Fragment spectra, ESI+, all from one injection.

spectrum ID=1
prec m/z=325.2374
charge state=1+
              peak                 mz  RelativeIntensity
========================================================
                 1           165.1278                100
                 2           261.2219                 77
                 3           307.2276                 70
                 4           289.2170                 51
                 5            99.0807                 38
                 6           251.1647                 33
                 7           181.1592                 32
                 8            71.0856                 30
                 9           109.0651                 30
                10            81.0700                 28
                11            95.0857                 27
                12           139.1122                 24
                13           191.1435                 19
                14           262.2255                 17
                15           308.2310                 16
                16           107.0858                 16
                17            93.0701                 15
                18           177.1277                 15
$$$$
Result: Likely formula C19H32O4 ([M+H]+, ion C19H33O4+). It comes off at 22.7 min.
Fragment ions: m/z 307.2276 C19H31O3+; m/z 289.2170 C19H29O2+; m/z 261.2219 C18H29O+; m/z 251.1647 C15H23O3+; m/z 191.1435 C13H19O+; m/z 181.1592 C12H21O+; m/z 177.1277 C12H17O+; m/z 165.1278 C11H17O+; m/z 139.1122 C9H15O+; m/z 109.0651 C7H9O+; m/z 107.0858 C8H11+; m/z 99.0807 C6H11O+; m/z 95.0857 C7H11+; m/z 93.0701 C7H9+; m/z 81.0700 C6H9+; m/z 71.0856 C5H11+

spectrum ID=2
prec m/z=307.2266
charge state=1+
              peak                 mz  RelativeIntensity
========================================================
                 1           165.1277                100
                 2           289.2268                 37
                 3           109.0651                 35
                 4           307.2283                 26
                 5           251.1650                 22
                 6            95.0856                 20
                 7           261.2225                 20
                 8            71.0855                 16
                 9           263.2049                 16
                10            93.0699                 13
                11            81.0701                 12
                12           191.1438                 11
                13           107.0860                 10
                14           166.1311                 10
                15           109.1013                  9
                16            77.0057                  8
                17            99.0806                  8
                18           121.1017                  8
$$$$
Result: Ion formula C19H31O3+; adduct and structure open. It comes off at 22.8 min.
Possible structures for C19H30O3 [M+H]+ (probability): 17% 9-(3-methyl-5-pentylfuran-2-yl)non-8-enoic acid, CCCCCc1cc(C)c(C=CCCCCCCC(=O)O)o1; 83% not listed
Fragment ions: m/z 307.2283 C19H31O3+ (precursor); m/z 261.2225 C18H29O+; m/z 251.1650 C15H23O3+; m/z 191.1438 C13H19O+; m/z 165.1277 C11H17O+; m/z 121.1017 C9H13+; m/z 109.1013 C8H13+; m/z 109.0651 C7H9O+; m/z 107.0860 C8H11+; m/z 99.0806 C6H11O+; m/z 95.0856 C7H11+; m/z 93.0699 C7H9+; m/z 81.0701 C6H9+; m/z 71.0855 C5H11+

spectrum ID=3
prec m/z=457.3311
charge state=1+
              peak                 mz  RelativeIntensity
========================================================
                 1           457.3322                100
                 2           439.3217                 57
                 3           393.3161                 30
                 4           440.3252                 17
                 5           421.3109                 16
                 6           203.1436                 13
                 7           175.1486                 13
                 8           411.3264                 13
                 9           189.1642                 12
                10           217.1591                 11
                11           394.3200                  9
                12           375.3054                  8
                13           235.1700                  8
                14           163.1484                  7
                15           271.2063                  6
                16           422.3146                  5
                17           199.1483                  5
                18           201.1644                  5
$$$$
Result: Likely formula C29H44O4 ([M+H]+, ion C29H45O4+). It comes off at 23.3 min.
Fragment ions: m/z 457.3322 C29H45O4+ (precursor); m/z 439.3217 C29H43O3+; m/z 421.3109 C29H41O2+; m/z 411.3264 C28H43O2+; m/z 393.3161 C28H41O+; m/z 375.3054 C28H39+; m/z 271.2063 C19H27O+; m/z 235.1700 C15H23O2+; m/z 217.1591 C15H21O+; m/z 203.1436 C14H19O+; m/z 201.1644 C15H21+; m/z 199.1483 C15H19+; m/z 189.1642 C14H21+; m/z 175.1486 C13H19+; m/z 163.1484 C12H19+

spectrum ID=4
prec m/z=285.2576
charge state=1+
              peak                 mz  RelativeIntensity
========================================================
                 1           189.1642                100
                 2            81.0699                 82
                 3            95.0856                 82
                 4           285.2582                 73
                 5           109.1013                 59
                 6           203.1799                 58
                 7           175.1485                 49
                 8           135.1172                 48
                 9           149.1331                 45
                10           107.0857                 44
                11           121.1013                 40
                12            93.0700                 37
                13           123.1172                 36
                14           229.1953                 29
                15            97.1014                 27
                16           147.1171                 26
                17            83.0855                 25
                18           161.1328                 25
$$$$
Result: Ion formula C21H33+; adduct and structure open. Likely class: Steroids and steroid derivatives. It comes off at 23.9 min.
Possible structures (probability): 30% pregnanediol, CC(O)C1CCC2C3CCC4CC(O)CCC4(C)C3CCC12C as [M+H-2H2O]+; 4% 5alpha-pregnene-3beta-ol, C=CC1CCC2C3CCC4CC(O)CCC4(C)C3CCC12C as [M+H-H2O]+; 66% not listed
Fragment ions: m/z 285.2582 C21H33+ (precursor); m/z 229.1953 C17H25+; m/z 203.1799 C15H23+; m/z 189.1642 C14H21+; m/z 175.1485 C13H19+; m/z 161.1328 C12H17+; m/z 149.1331 C11H17+; m/z 147.1171 C11H15+; m/z 135.1172 C10H15+; m/z 123.1172 C9H15+; m/z 121.1013 C9H13+; m/z 109.1013 C8H13+; m/z 107.0857 C8H11+; m/z 97.1014 C7H13+; m/z 95.0856 C7H11+; m/z 93.0700 C7H9+; m/z 83.0855 C6H11+; m/z 81.0699 C6H9+

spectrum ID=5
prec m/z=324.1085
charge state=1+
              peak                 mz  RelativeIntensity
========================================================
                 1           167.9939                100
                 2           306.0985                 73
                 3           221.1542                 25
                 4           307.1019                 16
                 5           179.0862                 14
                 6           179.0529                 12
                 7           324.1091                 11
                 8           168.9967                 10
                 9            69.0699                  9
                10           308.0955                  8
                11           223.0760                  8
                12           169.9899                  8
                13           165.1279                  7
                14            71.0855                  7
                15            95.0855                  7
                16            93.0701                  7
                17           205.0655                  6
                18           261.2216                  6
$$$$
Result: Likely formula C16H21NO2S2 ([M+H]+, ion C16H22NO2S2+). Likely class: Benzothiazoles. It comes off at 23.9 min.
Possible structures for C16H21NO2S2 [M+H]+ (probability): 21% O=C(O)CCCCCCCCSc1nc2ccccc2s1 (in silico); 79% not listed
Fragment ions: m/z 324.1091 C16H22NO2S2+ (precursor); m/z 306.0985 C16H20NOS2+; m/z 221.1542 C14H21O2+; m/z 179.0862 C14H11+; m/z 179.0529 C10H11OS+; m/z 167.9939 C7H6NS2+; m/z 165.1279 C11H17O+; m/z 95.0855 C7H11+; m/z 93.0701 C7H9+; m/z 71.0855 C5H11+; m/z 69.0699 C5H9+

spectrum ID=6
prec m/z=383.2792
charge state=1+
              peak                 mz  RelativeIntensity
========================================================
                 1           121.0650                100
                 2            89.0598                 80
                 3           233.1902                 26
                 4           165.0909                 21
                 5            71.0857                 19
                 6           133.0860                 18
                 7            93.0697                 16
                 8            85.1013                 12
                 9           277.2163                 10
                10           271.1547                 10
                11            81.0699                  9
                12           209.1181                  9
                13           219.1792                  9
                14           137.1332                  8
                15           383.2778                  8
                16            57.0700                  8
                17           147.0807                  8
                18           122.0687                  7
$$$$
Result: Likely formula C22H38O5 ([M+H]+, ion C22H39O5+). It comes off at 24.2 min.
Possible structures for C22H38O5 [M+H]+ (probability): 20% Triton X-45(n=4), CC(C)(C)CC(C)(C)c1ccc(OCCOCCOCCOCCO)cc1; 8% 2-[2-[2-[2-(4-octylphenoxy)ethoxy]ethoxy]ethoxy]ethanol, CCCCCCCCc1ccc(OCCOCCOCCOCCO)cc1; 72% not listed
Fragment ions: m/z 383.2778 C22H39O5+ (precursor); m/z 277.2163 C18H29O2+; m/z 271.1547 C14H23O5+; m/z 233.1902 C16H25O+; m/z 209.1181 C12H17O3+; m/z 165.0909 C10H13O2+; m/z 147.0807 C10H11O+; m/z 137.1332 C10H17+; m/z 121.0650 C8H9O+; m/z 93.0697 C7H9+; m/z 85.1013 C6H13+; m/z 81.0699 C6H9+; m/z 71.0857 C5H11+; m/z 57.0700 C4H9+

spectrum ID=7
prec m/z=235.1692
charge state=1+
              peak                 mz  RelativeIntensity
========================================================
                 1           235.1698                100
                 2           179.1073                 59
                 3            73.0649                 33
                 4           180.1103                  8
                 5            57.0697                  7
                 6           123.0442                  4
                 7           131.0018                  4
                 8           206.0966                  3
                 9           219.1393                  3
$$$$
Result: Likely formula C15H22O2 ([M+H]+, ion C15H23O2+). It comes off at 24.3 min.
Fragment ions: m/z 235.1698 C15H23O2+ (precursor); m/z 219.1393 C14H19O2+; m/z 179.1073 C11H15O2+; m/z 123.0442 C7H7O2+; m/z 73.0649 C4H9O+; m/z 57.0697 C4H9+

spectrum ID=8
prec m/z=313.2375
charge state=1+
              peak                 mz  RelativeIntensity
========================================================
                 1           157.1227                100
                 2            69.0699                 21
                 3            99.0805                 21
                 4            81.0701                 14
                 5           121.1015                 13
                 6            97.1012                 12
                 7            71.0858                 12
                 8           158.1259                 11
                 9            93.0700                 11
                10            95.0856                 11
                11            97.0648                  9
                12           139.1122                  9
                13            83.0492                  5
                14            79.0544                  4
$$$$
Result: Ion formula C18H33O4+; adduct and structure open. It comes off at 24.3 min.
Fragment ions: m/z 157.1227 C9H17O2+; m/z 139.1122 C9H15O+; m/z 121.1015 C9H13+; m/z 99.0805 C6H11O+; m/z 97.1012 C7H13+; m/z 97.0648 C6H9O+; m/z 95.0856 C7H11+; m/z 93.0700 C7H9+; m/z 83.0492 C5H7O+; m/z 81.0701 C6H9+; m/z 79.0544 C6H7+; m/z 71.0858 C5H11+; m/z 69.0699 C5H9+

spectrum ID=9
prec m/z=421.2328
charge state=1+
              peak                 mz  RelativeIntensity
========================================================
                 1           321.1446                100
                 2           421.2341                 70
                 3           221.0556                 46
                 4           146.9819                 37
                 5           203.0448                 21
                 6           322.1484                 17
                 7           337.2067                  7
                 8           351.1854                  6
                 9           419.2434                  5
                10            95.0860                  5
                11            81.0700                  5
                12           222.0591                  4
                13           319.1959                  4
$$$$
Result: Ion formula C18H39NaO7P+; adduct and structure open. Likely class: Organic phosphoric acids and derivatives. It comes off at 24.5 min.
Fragment ions: m/z 421.2341 C18H39NaO7P+ (precursor); m/z 321.1446 C12H27NaO6P+; m/z 221.0556 C6H15NaO5P+; m/z 203.0448 C6H13NaO4P+; m/z 146.9819 C2H5NaO4P+; m/z 95.0860 C7H11+; m/z 81.0700 C6H9+

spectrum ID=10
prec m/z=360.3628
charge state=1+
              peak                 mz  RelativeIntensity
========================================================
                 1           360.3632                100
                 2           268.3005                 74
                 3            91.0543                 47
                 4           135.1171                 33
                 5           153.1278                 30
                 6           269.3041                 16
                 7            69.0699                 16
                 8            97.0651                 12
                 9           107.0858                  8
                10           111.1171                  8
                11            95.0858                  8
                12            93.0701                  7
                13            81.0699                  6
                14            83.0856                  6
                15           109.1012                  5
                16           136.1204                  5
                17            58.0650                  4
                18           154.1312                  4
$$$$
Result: Ion formula C25H46N+; adduct and structure open. Likely class: Benzene and substituted derivatives. It comes off at 24.7 min.
Fragment ions: m/z 360.3632 C25H46N+ (precursor); m/z 268.3005 C18H38N+; m/z 135.1171 C10H15+; m/z 111.1171 C8H15+; m/z 109.1012 C8H13+; m/z 107.0858 C8H11+; m/z 95.0858 C7H11+; m/z 93.0701 C7H9+; m/z 91.0543 C7H7+; m/z 83.0856 C6H11+; m/z 81.0699 C6H9+; m/z 69.0699 C5H9+; m/z 58.0650 C3H8N+

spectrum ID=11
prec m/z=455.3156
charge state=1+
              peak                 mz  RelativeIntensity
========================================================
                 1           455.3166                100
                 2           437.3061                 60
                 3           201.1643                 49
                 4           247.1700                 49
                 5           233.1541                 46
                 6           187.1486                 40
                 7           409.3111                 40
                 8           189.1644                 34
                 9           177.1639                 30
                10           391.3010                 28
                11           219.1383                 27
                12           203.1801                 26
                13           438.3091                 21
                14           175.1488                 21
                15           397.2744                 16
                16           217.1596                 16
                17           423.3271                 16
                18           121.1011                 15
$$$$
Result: Ion formula C29H43O4+; adduct and structure open. It comes off at 24.8 min.
Fragment ions: m/z 455.3166 C29H43O4+ (precursor); m/z 437.3061 C29H41O3+; m/z 409.3111 C28H41O2+; m/z 397.2744 C26H37O3+; m/z 391.3010 C28H39O+; m/z 247.1700 C16H23O2+; m/z 233.1541 C15H21O2+; m/z 219.1383 C14H19O2+; m/z 217.1596 C15H21O+; m/z 203.1801 C15H23+; m/z 201.1643 C15H21+; m/z 189.1644 C14H21+; m/z 187.1486 C14H19+; m/z 177.1639 C13H21+; m/z 175.1488 C13H19+; m/z 121.1011 C9H13+

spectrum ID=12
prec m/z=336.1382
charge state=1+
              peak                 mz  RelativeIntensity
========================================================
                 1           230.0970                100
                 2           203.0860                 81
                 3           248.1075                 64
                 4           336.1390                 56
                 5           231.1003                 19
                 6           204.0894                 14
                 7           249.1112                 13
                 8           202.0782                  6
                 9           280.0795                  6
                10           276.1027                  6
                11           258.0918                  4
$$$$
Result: Likely formula C24H17NO ([M+H]+, ion C24H18NO+). Likely class: Organooxygen compounds. It comes off at 25.2 min.
Possible structures for C24H17NO [M+H]+ (probability): 21% (4,6-diphenyl-2-pyridinyl)-phenylmethanone, O=C(c1ccccc1)c1cc(-c2ccccc2)cc(-c2ccccc2)n1; 8% (3,5-diphenyl-2-pyridinyl)-phenylmethanone, O=C(c1ccccc1)c1ncc(-c2ccccc2)cc1-c1ccccc1; 4% O=C(c1ccccc1)c1cc(-c2ccccc2)c(-c2ccccc2)cn1 (in silico); 67% not listed
Fragment ions: m/z 336.1390 C24H18NO+ (precursor); m/z 258.0918 C18H12NO+; m/z 248.1075 C17H14NO+; m/z 230.0970 C17H12N+; m/z 203.0860 C16H11+

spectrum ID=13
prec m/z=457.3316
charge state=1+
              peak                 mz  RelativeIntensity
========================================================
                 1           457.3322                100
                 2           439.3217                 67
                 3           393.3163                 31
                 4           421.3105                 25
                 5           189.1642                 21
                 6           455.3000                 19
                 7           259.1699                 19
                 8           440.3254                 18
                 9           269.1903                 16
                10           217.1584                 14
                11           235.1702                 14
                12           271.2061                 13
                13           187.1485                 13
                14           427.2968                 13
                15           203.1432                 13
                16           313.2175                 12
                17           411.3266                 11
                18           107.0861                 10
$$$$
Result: Ion formula C29H45O4+; adduct and structure open. It comes off at 25.2 min.
Fragment ions: m/z 457.3322 C29H45O4+ (precursor); m/z 439.3217 C29H43O3+; m/z 421.3105 C29H41O2+; m/z 411.3266 C28H43O2+; m/z 393.3163 C28H41O+; m/z 313.2175 C21H29O2+; m/z 271.2061 C19H27O+; m/z 269.1903 C19H25O+; m/z 259.1699 C17H23O2+; m/z 235.1702 C15H23O2+; m/z 217.1584 C15H21O+; m/z 203.1432 C14H19O+; m/z 189.1642 C14H21+; m/z 187.1485 C14H19+; m/z 107.0861 C8H11+

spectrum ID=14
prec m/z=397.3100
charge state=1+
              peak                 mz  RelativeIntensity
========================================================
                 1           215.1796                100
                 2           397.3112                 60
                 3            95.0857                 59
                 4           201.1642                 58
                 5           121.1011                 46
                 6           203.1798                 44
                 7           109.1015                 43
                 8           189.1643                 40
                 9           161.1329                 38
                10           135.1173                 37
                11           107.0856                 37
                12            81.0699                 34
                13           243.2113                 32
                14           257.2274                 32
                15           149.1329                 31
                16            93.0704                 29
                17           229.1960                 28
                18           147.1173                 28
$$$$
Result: Ion formula C27H41O2+; adduct and structure open. Likely class: Steroids and steroid derivatives. It comes off at 25.5 min.
Fragment ions: m/z 397.3112 C27H41O2+ (precursor); m/z 257.2274 C19H29+; m/z 243.2113 C18H27+; m/z 229.1960 C17H25+; m/z 215.1796 C16H23+; m/z 203.1798 C15H23+; m/z 201.1642 C15H21+; m/z 189.1643 C14H21+; m/z 161.1329 C12H17+; m/z 149.1329 C11H17+; m/z 147.1173 C11H15+; m/z 135.1173 C10H15+; m/z 121.1011 C9H13+; m/z 109.1015 C8H13+; m/z 107.0856 C8H11+; m/z 95.0857 C7H11+; m/z 93.0704 C7H9+; m/z 81.0699 C6H9+

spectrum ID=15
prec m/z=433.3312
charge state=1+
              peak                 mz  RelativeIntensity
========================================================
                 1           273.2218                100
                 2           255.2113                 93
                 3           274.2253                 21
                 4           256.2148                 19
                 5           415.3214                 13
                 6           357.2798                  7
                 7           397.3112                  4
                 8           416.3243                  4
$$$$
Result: Ion formula C27H45O4+; adduct and structure open. It comes off at 25.5 min.
Fragment ions: m/z 415.3214 C27H43O3+; m/z 397.3112 C27H41O2+; m/z 357.2798 C24H37O2+; m/z 273.2218 C19H29O+; m/z 255.2113 C19H27+

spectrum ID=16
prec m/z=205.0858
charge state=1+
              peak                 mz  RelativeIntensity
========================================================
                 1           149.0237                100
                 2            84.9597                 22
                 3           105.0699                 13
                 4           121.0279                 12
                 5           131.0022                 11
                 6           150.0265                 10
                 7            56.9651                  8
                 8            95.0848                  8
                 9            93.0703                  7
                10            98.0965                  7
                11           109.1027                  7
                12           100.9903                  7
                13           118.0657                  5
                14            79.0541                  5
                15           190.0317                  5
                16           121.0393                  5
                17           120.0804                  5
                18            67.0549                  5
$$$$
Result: Ion formula C12H13O3+; adduct and structure open. It comes off at 25.6 min.
Fragment ions: m/z 149.0237 C8H5O3+; m/z 121.0279 C7H5O2+; m/z 105.0699 C8H9+; m/z 93.0703 C7H9+; m/z 79.0541 C6H7+; m/z 67.0549 C5H7+

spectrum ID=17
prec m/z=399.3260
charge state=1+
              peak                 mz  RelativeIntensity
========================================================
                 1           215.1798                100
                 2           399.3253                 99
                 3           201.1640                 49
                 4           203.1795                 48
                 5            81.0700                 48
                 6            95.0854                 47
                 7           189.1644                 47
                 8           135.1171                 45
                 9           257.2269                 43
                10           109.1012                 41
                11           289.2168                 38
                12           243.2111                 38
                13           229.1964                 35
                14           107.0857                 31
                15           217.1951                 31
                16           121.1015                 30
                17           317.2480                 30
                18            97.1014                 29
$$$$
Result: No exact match. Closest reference: ChenoDeoxyCholic acid, CC(CCC(=O)O)C1CCC2C3C(O)CC4CC(O)CCC4(C)C3CCC12C ([M+H-2H2O]+ 357.2788), shifted by +42.0470 (+C3H6). Ion formula C27H43O2+. The scaffold is a hypothesis. It comes off at 25.8 min.
Fragment ions: m/z 399.3253 C27H43O2+ (precursor); m/z 317.2480 C21H33O2+; m/z 289.2168 C19H29O2+; m/z 257.2269 C19H29+; m/z 243.2111 C18H27+; m/z 229.1964 C17H25+; m/z 217.1951 C16H25+; m/z 215.1798 C16H23+; m/z 203.1795 C15H23+; m/z 201.1640 C15H21+; m/z 189.1644 C14H21+; m/z 135.1171 C10H15+; m/z 121.1015 C9H13+; m/z 109.1012 C8H13+; m/z 107.0857 C8H11+; m/z 97.1014 C7H13+; m/z 95.0854 C7H11+; m/z 81.0700 C6H9+

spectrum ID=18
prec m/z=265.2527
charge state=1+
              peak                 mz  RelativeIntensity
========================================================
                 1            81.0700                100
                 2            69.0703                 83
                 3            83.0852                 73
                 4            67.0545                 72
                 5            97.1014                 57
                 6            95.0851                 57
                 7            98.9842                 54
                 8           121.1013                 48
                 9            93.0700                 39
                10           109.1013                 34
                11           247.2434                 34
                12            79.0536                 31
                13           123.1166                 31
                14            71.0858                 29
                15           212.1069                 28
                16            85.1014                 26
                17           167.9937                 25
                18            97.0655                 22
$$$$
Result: Ion formula C18H33O+; adduct and structure open. Likely class: Fatty Acyls. It comes off at 25.8 min.
Fragment ions: m/z 247.2434 C18H31+; m/z 123.1166 C9H15+; m/z 121.1013 C9H13+; m/z 109.1013 C8H13+; m/z 97.1014 C7H13+; m/z 97.0655 C6H9O+; m/z 95.0851 C7H11+; m/z 93.0700 C7H9+; m/z 85.1014 C6H13+; m/z 83.0852 C6H11+; m/z 81.0700 C6H9+; m/z 79.0536 C6H7+; m/z 71.0858 C5H11+; m/z 69.0703 C5H9+; m/z 67.0545 C5H7+

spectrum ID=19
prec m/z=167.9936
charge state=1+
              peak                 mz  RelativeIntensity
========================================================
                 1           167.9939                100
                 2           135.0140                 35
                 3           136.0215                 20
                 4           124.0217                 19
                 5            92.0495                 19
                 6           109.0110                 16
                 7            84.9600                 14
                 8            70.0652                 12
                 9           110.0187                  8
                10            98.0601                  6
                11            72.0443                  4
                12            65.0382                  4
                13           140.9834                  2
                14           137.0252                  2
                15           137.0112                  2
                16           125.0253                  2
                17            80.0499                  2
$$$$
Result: C7H5NS2, [M+H]+: 2-Mercaptobenzothiazole or an isomer (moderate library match). S=c1[nH]c2ccccc2s1. Belongs to Organoheterocyclic compounds / Benzothiazoles. It comes off at 25.9 min.
Fragment ions: m/z 167.9939 C7H6NS2+ (precursor); m/z 140.9834 C6H5S2+; m/z 136.0215 C7H6NS+; m/z 135.0140 C7H5NS+•; m/z 124.0217 C6H6NS+; m/z 110.0187 C6H6S+•; m/z 109.0110 C6H5S+; m/z 92.0495 C6H6N+; m/z 65.0382 C5H5+

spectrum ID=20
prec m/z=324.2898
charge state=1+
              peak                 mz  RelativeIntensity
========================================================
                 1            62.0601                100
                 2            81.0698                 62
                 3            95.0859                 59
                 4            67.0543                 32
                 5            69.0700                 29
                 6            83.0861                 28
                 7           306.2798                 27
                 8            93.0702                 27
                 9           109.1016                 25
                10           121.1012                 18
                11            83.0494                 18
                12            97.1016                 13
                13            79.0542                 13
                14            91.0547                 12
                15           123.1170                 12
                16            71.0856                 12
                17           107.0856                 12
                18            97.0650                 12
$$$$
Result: [M+H]+ of NAE 18:2, C20H37NO2 (rule-based lipid annotation). It comes off at 26.2 min.
Fragment ions: m/z 306.2798 C20H36NO+; m/z 123.1170 C9H15+; m/z 121.1012 C9H13+; m/z 109.1016 C8H13+; m/z 107.0856 C8H11+; m/z 97.1016 C7H13+; m/z 97.0650 C6H9O+; m/z 95.0859 C7H11+; m/z 93.0702 C7H9+; m/z 91.0547 C7H7+; m/z 83.0861 C6H11+; m/z 83.0494 C5H7O+; m/z 81.0698 C6H9+; m/z 79.0542 C6H7+; m/z 71.0856 C5H11+; m/z 69.0700 C5H9+; m/z 67.0543 C5H7+; m/z 62.0601 C2H8NO+

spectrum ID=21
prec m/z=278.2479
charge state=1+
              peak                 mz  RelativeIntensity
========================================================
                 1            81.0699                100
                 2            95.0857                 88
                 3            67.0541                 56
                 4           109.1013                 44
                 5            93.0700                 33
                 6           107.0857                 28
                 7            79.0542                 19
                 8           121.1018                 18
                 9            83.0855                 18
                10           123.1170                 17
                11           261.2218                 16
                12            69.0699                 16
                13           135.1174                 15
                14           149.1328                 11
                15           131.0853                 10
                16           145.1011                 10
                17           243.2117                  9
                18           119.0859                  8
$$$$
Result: Ion formula C18H32NO+; adduct and structure open. Likely class: Fatty Acyls. It comes off at 26.3 min.
Fragment ions: m/z 261.2218 C18H29O+; m/z 243.2117 C18H27+; m/z 149.1328 C11H17+; m/z 145.1011 C11H13+; m/z 135.1174 C10H15+; m/z 131.0853 C10H11+; m/z 123.1170 C9H15+; m/z 121.1018 C9H13+; m/z 119.0859 C9H11+; m/z 109.1013 C8H13+; m/z 107.0857 C8H11+; m/z 95.0857 C7H11+; m/z 93.0700 C7H9+; m/z 83.0855 C6H11+; m/z 81.0699 C6H9+; m/z 79.0542 C6H7+; m/z 69.0699 C5H9+; m/z 67.0541 C5H7+

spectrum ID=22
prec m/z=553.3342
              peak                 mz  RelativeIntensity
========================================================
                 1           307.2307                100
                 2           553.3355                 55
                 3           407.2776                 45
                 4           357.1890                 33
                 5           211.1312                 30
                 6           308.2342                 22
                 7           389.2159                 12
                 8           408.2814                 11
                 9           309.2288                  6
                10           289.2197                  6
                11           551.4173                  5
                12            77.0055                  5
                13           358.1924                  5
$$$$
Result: No annotation. It comes off at 26.4 min.

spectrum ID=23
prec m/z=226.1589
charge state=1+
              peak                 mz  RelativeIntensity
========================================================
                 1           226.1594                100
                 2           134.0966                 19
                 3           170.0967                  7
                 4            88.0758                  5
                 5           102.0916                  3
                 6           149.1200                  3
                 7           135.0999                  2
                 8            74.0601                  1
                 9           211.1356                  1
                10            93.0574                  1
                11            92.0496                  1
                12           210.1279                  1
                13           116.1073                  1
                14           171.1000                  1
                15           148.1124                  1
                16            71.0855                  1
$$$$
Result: Ion formula C16H20N+; adduct and structure open. Likely class: Benzene and substituted derivatives. It comes off at 26.4 min.
Fragment ions: m/z 226.1594 C16H20N+ (precursor); m/z 210.1279 C15H16N+; m/z 170.0967 C12H12N+; m/z 149.1200 C10H15N+•; m/z 148.1124 C10H14N+; m/z 134.0966 C9H12N+; m/z 92.0496 C6H6N+; m/z 71.0855 C5H11+

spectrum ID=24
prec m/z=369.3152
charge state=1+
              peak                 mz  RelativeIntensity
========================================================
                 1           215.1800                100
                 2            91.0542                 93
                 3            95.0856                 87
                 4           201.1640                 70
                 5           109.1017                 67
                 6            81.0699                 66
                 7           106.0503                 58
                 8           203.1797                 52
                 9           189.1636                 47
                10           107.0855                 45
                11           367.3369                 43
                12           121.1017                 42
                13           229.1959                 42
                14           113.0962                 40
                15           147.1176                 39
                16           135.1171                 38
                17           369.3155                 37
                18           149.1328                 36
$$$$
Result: Ion formula C26H41O+; adduct and structure open. Likely class: Steroids and steroid derivatives. It comes off at 26.5 min.
Fragment ions: m/z 369.3155 C26H41O+ (precursor); m/z 229.1959 C17H25+; m/z 215.1800 C16H23+; m/z 203.1797 C15H23+; m/z 201.1640 C15H21+; m/z 189.1636 C14H21+; m/z 149.1328 C11H17+; m/z 147.1176 C11H15+; m/z 135.1171 C10H15+; m/z 121.1017 C9H13+; m/z 113.0962 C7H13O+; m/z 109.1017 C8H13+; m/z 107.0855 C8H11+; m/z 95.0856 C7H11+; m/z 91.0542 C7H7+; m/z 81.0699 C6H9+

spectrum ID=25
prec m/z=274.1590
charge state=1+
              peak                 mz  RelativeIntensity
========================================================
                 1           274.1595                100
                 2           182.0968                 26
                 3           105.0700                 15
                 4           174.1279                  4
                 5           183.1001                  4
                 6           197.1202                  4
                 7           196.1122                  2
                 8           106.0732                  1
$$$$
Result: Likely formula C20H19N ([M+H]+, ion C20H20N+). Likely class: Benzene and substituted derivatives. It comes off at 26.6 min.
Fragment ions: m/z 274.1595 C20H20N+ (precursor); m/z 197.1202 C14H15N+•; m/z 196.1122 C14H14N+; m/z 182.0968 C13H12N+; m/z 174.1279 C12H16N+; m/z 105.0700 C8H9+

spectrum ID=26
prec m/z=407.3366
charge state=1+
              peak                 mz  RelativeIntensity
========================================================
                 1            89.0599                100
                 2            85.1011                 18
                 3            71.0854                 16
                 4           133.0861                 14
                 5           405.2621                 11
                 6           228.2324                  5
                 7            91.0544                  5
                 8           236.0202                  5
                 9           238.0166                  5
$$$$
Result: Tentative: Laureth-5 (C22H46O6, [M+H]+), CCCCCCCCCCCCOCCOCCOCCOCCOCCO, or a close isomer. Chain, branch and double-bond positions are not determined. Belongs to Organic oxygen compounds / Organooxygen compounds. It comes off at 27.0 min.
Fragment ions: m/z 85.1011 C6H13+; m/z 71.0854 C5H11+

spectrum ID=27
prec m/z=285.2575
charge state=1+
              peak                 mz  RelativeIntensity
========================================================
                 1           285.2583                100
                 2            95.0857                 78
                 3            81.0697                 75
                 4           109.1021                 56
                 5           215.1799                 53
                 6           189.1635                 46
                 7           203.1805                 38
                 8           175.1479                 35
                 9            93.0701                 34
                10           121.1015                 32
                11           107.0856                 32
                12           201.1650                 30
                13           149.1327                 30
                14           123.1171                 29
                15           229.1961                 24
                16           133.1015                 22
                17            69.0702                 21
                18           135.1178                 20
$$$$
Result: Ion formula C21H33+; adduct and structure open. It comes off at 27.0 min.
Possible structures (probability): 30% pregnanediol, CC(O)C1CCC2C3CCC4CC(O)CCC4(C)C3CCC12C as [M+H-2H2O]+; 6% C=C1CCC(=CC=C2CCCC3(C)C(C)CCC23)CC1C as [M+H]+; 3% bolasterone m, CC1CC2CC(O)CCC2(C)C2CCC3(C)C(CCC3(C)O)C12 as [M+H-2H2O]+; 61% not listed
Fragment ions: m/z 285.2583 C21H33+ (precursor); m/z 229.1961 C17H25+; m/z 215.1799 C16H23+; m/z 203.1805 C15H23+; m/z 201.1650 C15H21+; m/z 189.1635 C14H21+; m/z 175.1479 C13H19+; m/z 149.1327 C11H17+; m/z 135.1178 C10H15+; m/z 133.1015 C10H13+; m/z 123.1171 C9H15+; m/z 121.1015 C9H13+; m/z 109.1021 C8H13+; m/z 107.0856 C8H11+; m/z 95.0857 C7H11+; m/z 93.0701 C7H9+; m/z 81.0697 C6H9+; m/z 69.0702 C5H9+

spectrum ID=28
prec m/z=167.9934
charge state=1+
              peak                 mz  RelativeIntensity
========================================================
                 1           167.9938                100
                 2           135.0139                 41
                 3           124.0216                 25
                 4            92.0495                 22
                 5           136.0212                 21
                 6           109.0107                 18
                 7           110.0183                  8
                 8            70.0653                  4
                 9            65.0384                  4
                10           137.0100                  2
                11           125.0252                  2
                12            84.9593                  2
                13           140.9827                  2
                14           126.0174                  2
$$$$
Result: Neutral formula C7H5NS2 ([M+H]+); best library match 2-Mercaptobenzothiazole, SMILES s1c(=S)[nH]c2ccccc12. Belongs to Organoheterocyclic compounds > Benzothiazoles. It comes off at 27.2 min.
Fragment ions: m/z 167.9938 C7H6NS2+ (precursor); m/z 140.9827 C6H5S2+; m/z 136.0212 C7H6NS+; m/z 135.0139 C7H5NS+•; m/z 124.0216 C6H6NS+; m/z 110.0183 C6H6S+•; m/z 109.0107 C6H5S+; m/z 92.0495 C6H6N+; m/z 65.0384 C5H5+

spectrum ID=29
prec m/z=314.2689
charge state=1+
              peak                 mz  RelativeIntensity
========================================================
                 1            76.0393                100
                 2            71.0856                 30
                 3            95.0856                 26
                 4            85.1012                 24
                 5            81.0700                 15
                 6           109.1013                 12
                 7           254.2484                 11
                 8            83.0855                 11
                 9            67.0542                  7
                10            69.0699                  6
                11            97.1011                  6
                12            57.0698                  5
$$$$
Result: [M+H]+, C18H35NO3, CCCCCCCCCCCCCCCC(=O)NCC(=O)O, N-palmitoylglycine [level 2] The spectrum does not place double bonds or branches. Belongs to Carboxylic acids and derivatives. It comes off at 27.3 min.
Fragment ions: m/z 109.1013 C8H13+; m/z 97.1011 C7H13+; m/z 95.0856 C7H11+; m/z 85.1012 C6H13+; m/z 83.0855 C6H11+; m/z 81.0700 C6H9+; m/z 76.0393 C2H6NO2+; m/z 71.0856 C5H11+; m/z 69.0699 C5H9+; m/z 67.0542 C5H7+; m/z 57.0698 C4H9+

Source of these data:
MS platform: maXis
Preparation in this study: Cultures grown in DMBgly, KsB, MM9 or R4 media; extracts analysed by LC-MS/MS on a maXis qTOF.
Medium: KsB
Run type: medium control
Study: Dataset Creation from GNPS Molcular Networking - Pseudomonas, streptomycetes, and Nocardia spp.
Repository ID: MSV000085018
